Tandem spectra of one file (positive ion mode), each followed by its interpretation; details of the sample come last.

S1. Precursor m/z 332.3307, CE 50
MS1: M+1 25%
strong (>30%): 58.065 [C3H8N+] 91.054 [C7H7+] 332.331 [C23H42N+ (precursor)]
medium (5-30%): 240.269 [C16H34N+ (loss of C7H8)]
Assignment: [M]+ of C23H42N: Benzyl-dimethyl-tetradecylammonium, CCCCCCCCCCCCCC[N+](C)(C)Cc1ccccc1, or an isomer much like it. Likely class: Benzene and substituted derivatives. Elutes at 18.4 min.
Possible structures for C23H42N [M]+ (probability): 97% Benzyl-dimethyl-tetradecylammonium, CCCCCCCCCCCCCC[N+](C)(C)Cc1ccccc1; 3% other

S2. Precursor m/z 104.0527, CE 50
strong (>30%): 56.049 [C3H6N+ (loss of CH4S)] 61.011 [C2H5S+ (loss of C2H5N)]
medium (5-30%): 57.033 58.065 [C3H8N+ (loss of CH2S)] 87.044
weak (<5%): 61.947
Assignment: Ion formula C4H10NS+; adduct and structure open. Possibly formed in the source. Elutes at 18.4 min.

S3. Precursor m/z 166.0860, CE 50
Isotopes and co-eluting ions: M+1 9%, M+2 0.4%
strong (>30%): 120.081 [C8H10N+ (loss of CH2O2)]
medium (5-30%): 103.054 [C8H7+ (loss of CH5NO2)]
Assignment: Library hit: Phenylalanine; C9H11NO2; [M+H]+; NC(Cc1ccccc1)C(=O)O. Class: Organic acids and derivatives > Carboxylic acids and derivatives. Elutes at 18.4 min.

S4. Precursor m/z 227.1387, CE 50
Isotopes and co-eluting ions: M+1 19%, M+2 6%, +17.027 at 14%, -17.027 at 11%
strong (>30%): 53.047 58.065 [C3H8N+] 70.065 [C4H8N+] 113.071 [C5H9N2O+] 151.935 153.139 [C9H17N2+ (loss of C2H2O3)] 181.134 [C10H17N2O+ (loss of CH2O2)] 201.780
Assignment: Ion formula C11H19N2O3+; adduct and structure open. Elutes at 18.4 min.

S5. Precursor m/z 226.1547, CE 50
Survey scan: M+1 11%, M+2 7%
strong (>30%): 70.065 [C4H8N+] 84.081 [C5H10N+] 125.071 [C6H9N2O+] 209.128 [C11H17N2O2+ (loss of NH3)]
medium (5-30%): 62.951 132.965 154.074 [C7H10N2O2+•] 202.020
Assignment: Ion C11H20N3O2+, likely [M+H]+ of C11H19N3O2; structure open. Likely class: Carboxylic acids and derivatives. Elutes at 18.4 min.
Possible structures for C11H19N3O2 [M+H]+ (probability): 30% NCCCCC1NC(=O)C2CCCN2C1=O; 70% other

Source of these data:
Organism: Escherichia coli
Instrument: Thermo Orbitrap Exploris 240
Material: culture supernatant
Dose: 4x MIC
Strain: clinical isolate
Time: 2 h
Dataset: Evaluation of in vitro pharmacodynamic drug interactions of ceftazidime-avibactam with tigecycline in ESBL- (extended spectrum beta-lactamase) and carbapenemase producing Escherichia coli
